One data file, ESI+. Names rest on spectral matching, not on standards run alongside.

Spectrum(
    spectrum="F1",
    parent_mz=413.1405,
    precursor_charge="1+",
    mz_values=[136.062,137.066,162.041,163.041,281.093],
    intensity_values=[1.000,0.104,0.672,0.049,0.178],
    assignment=["C5H6N5+","","C6H4N5O+","",""]
)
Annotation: Formula C15H20N6O8, ion [M+H]+. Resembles N6-Threonylcarbamoyladenosine (CC(O)C(NC(=O)Nc1ncnc2c1ncn2C1OC(CO)C(O)C1O)C(=O)O) but not peak for peak; possibly an isomer. (Nucleosides, nucleotides, and analogues / Purine nucleosides). tR 142 s.

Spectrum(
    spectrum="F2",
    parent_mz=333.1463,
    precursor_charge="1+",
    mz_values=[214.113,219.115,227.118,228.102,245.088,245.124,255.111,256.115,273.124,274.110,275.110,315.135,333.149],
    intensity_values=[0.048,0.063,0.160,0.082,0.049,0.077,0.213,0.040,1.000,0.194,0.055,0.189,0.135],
    assignment=["","","C14H15N2O+","C14H14NO2+","","","C15H15N2O2+ (C2H6O3 lost)","","C15H17N2O3+ (C2H4O2 lost)","","","C17H19N2O4+ (H2O lost)",""]
)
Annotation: The ion is C17H21N2O5+. tR 152 s.
Possible structures for C17H20N2O5 [M+H]+ (probability): 6% CC1=C(CCC(=O)O)C(=O)NC1=Cc1[nH]cc(CCC(=O)O)c1C (in silico); 5% CCC1=C(C)C(=O)NC1=Cc1[nH]c(C(=O)O)c(CCC(=O)O)c1C; 89% something else

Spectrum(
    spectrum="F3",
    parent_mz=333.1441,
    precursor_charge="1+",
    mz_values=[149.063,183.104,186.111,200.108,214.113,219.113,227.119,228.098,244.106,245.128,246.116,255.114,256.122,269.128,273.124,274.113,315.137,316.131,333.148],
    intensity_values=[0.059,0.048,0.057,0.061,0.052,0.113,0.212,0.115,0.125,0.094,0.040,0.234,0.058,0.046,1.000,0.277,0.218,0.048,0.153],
    assignment=["","","C9H16NO3+","C13H14NO+","","C12H15N2O2+","C14H15N2O+","","","C14H17N2O2+ (C3H4O3 lost)","","C15H15N2O2+ (C2H6O3 lost)","","C16H17N2O2+ (CH2O2 + H2O lost)","C15H17N2O3+ (C2H4O2 lost)","","","","precursor"]
)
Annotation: The ion is C17H21N2O5+. tR 154 s.
Possible structures for C17H20N2O5 [M+H]+ (probability): 6% CC1=C(CCC(=O)O)C(=O)NC1=Cc1[nH]cc(CCC(=O)O)c1C (in silico); 5% CCC1=C(C)C(=O)NC1=Cc1[nH]c(C(=O)O)c(CCC(=O)O)c1C; 89% something else

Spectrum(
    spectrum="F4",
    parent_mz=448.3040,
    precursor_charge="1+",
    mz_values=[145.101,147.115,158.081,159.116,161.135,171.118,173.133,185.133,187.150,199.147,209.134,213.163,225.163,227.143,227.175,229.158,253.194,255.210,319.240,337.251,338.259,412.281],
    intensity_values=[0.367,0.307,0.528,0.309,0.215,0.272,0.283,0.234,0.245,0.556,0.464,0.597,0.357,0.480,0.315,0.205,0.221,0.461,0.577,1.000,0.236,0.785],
    assignment=["C11H13+","","C7H12NO3+","C12H15+","","C13H15+","C13H17+","C14H17+","","C15H19+","C16H17+","C16H21+","C17H21+","C16H19O+","","C16H21O+","C19H25+","C19H27+","C24H31+","C24H33O+","","C26H38NO3+ (2 H2O lost)"]
)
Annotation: The ion is C26H42NO5+. Class: Steroids and steroid derivatives. tR 242 s.

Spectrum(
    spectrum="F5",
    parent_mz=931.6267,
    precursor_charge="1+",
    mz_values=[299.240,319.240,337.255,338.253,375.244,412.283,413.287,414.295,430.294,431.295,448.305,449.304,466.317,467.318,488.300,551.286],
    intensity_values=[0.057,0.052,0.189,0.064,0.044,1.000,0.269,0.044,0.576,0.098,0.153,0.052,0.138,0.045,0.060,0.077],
    assignment=["","","","C16H36NO6+","C25H31N2O+","C26H38NO3+","","","C26H40NO4+","","C26H42NO5+","C30H41O3+","C26H44NO6+","","C28H42NO6+","C29H43O10+"]
)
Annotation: The ion is C52H87N2O12+. Class: Steroids and steroid derivatives. tR 247 s.
Possible structures for C26H43NO6 [2M+H]+ (probability): 30% glycocholic acid, CC(CCC(=O)NCC(=O)O)C1CCC2C3C(O)CC4CC(O)CCC4(C)C3CC(O)C12C; 70% something else

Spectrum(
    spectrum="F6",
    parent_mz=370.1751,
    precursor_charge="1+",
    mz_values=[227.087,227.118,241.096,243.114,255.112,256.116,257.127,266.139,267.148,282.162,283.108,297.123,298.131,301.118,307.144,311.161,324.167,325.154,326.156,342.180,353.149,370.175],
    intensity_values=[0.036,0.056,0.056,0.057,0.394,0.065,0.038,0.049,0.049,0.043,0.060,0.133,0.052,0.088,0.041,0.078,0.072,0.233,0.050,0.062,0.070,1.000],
    assignment=["","C14H15N2O+","C14H13N2O2+","C14H15N2O2+","C15H15N2O2+","","C15H17N2O2+","C14H20NO4+","C17H19N2O+","","C16H15N2O3+ (C4H9NO lost)","C17H17N2O3+ (C3H7NO lost)","","C16H17N2O4+ (C4H7N lost)","C19H19N2O2+ (CH5NO2 lost)","","","C19H21N2O3+ (CH3NO lost)","","C19H24N3O3+ (CO lost)","C20H21N2O4+ (NH3 lost)","precursor"]
)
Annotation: Ion formula probably C20H24N3O4+. tR 255 s.

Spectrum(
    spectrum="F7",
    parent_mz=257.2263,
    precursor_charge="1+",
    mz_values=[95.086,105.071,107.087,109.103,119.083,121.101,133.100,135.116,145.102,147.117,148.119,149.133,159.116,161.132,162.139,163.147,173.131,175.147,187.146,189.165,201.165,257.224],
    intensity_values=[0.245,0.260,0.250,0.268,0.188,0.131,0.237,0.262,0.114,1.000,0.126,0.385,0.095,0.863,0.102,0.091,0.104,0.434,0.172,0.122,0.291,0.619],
    assignment=["C7H11+","","","","","C9H13+","C10H13+","C10H15+","C11H13+","C11H15+","","C11H17+","C12H15+ (C7H14 lost)","C12H17+ (C7H12 lost)","","C12H19+ (C7H10 lost)","C13H17+ (C6H12 lost)","C13H19+ (C6H10 lost)","","C14H21+ (C5H8 lost)","","precursor"]
)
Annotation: The ion is C19H29+. tR 291 s.
Possible structures (probability): 16% Androstane-3,17-diol, CC12CCC3C(CCC4CC(O)CCC43C)C1CCC2O as [M+H-2H2O]+; 9% CC12CCCC1C1CC=C3CC(O)CCC3(C)C1CC2 as [M+H-H2O]+; 9% CC12CCCC=C1CCC1C2CCC2(C)C(O)CCC12 as [M+H-H2O]+; 66% something else

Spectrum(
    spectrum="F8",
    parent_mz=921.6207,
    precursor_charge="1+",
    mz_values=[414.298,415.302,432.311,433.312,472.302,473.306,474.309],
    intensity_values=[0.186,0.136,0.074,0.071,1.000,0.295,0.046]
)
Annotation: The ion is C52H86N2NaO10+. Class: Steroids and steroid derivatives. tR 301 s.

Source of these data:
Source given for the study: animalia
Instrument: maXis
Preparation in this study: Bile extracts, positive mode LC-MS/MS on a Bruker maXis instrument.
Material: bile
Method: positive mode LC-MS/MS, maXis
Study: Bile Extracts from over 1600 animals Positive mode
Keywords: Bile Acids, Animals, Bile Salts
